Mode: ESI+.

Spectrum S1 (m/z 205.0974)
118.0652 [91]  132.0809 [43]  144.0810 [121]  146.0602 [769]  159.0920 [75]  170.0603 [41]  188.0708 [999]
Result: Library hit: Tryptophan; C11H12N2O2; [M+H]+; NC(Cc1c[nH]c2ccccc12)C(=O)O. Ambiguous: O=C(O)CNCc1c[nH]c2ccccc12 fits too. Belongs to Organoheterocyclic compounds > Indoles and derivatives. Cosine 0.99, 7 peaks. Retention 2.5 min.
Assigned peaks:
  118.0652 C8H8N+ (C3H5NO2 lost)
  132.0809 C9H10N+ (C2H3NO2 lost)
  144.0810 C10H10N+ (CH3NO2 lost)
  146.0602 C9H8NO+ (C2H5NO lost)
  159.0920 C10H11N2+ (CH2O2 lost)
  170.0603 C11H8NO+ (H2O + NH3 lost)
  188.0708 C11H10NO2+ (NH3 lost)

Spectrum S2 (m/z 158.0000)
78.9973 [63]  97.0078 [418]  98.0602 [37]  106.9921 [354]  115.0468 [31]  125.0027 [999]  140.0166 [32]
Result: Not annotated. Retention 2.5 min.

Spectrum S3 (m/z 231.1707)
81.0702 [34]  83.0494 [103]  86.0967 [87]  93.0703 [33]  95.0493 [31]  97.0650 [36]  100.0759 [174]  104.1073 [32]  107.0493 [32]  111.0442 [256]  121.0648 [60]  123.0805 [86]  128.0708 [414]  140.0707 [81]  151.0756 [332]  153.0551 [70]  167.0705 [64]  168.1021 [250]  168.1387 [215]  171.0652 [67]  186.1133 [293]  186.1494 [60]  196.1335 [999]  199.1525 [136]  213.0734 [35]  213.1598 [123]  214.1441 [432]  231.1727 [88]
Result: Composition C11H23N2O3+; not identified further. (p = 0.97). Retention 2.5 min.
Assigned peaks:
  83.0494 C5H7O+ (C6H16N2O2 lost)
  86.0967 C5H12N+ (C6H11NO3 lost)
  100.0759 C5H10NO+ (C6H13NO2 lost)
  111.0442 C6H7O2+ (C5H16N2O lost)
  121.0648 C8H9O+ (C3H14N2O2 lost)
  123.0805 C8H11O+ (C3H12N2O2 lost)
  128.0708 C6H10NO2+ (C5H13NO lost)
  168.1021 C9H14NO2+ (C2H9NO lost)
  168.1387 C10H18NO+ (CH5NO2 lost)
  186.1133 C9H16NO3+ (C2H7N lost)
  186.1494 C10H20NO2+ (CH3NO lost)
  196.1335 C11H18NO2+ (H2O + NH3 lost)
  213.1598 C11H21N2O2+ (H2O lost)
  214.1441 C11H20NO3+ (NH3 lost)
  231.1727 precursor

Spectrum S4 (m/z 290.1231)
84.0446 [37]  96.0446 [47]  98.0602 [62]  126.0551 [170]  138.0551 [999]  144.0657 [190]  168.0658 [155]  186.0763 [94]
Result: Composition C12H20NO7+; not identified further. Likely class: Organooxygen compounds. (p = 1.00). Retention 2.6 min.
Assigned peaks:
  96.0446 C5H6NO+ (C7H14O6 lost)
  98.0602 C5H8NO+ (C7H12O6 lost)
  126.0551 C6H8NO2+ (C6H12O5 lost)
  138.0551 C7H8NO2+ (C5H12O5 lost)
  144.0657 C6H10NO3+ (C6H10O4 lost)
  168.0658 C8H10NO3+ (C4H10O4 lost)
  186.0763 C8H12NO4+ (C4H8O3 lost)

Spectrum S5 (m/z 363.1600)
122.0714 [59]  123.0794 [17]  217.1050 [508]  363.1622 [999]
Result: No confident match or formula. Retention 2.6 min.

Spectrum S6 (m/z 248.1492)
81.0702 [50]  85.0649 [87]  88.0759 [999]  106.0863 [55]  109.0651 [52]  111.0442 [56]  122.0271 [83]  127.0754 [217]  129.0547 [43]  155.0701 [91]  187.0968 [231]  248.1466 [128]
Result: Likely formula C11H21NO5 ([M+H]+, ion C11H22NO5+). (p = 0.79). Retention 2.6 min.
Assigned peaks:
  81.0702 C6H9+ (C5H13NO5 lost)
  85.0649 C5H9O+ (C6H13NO4 lost)
  88.0759 C4H10NO+ (C7H12O4 lost)
  106.0863 C4H12NO2+ (C7H10O3 lost)
  109.0651 C7H9O+ (C4H13NO4 lost)
  111.0442 C6H7O2+ (C5H15NO3 lost)
  127.0754 C7H11O2+ (C4H11NO3 lost)
  129.0547 C6H9O3+ (C5H13NO2 lost)
  155.0701 C8H11O3+ (C3H11NO2 lost)
  187.0968 C9H15O4+ (C2H7NO lost)
  248.1466 precursor
Candidates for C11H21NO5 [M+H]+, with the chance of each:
  O=C(O)CCCCCC(=O)OCCNCCO (in silico), p=19%
  7-[bis(2-hydroxyethyl)amino]-7-oxoheptanoic acid, O=C(O)CCCCCC(=O)N(CCO)CCO, p=7%
  something else, p=74%

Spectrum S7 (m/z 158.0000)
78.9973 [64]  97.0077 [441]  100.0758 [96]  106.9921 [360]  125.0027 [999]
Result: Unassigned. Retention 2.6 min.

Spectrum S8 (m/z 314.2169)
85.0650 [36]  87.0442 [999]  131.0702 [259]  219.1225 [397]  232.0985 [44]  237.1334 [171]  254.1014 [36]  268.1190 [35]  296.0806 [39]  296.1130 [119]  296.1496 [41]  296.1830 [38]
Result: Unassigned. Retention 2.6 min.

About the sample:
Source: Pseudo-nitzschia delicatissima
Instrument: Q-Exactive
Material: culture dissolved organic matter
Extract: filtered (DOM)
Title: Pseudonitzschia Metabolomes
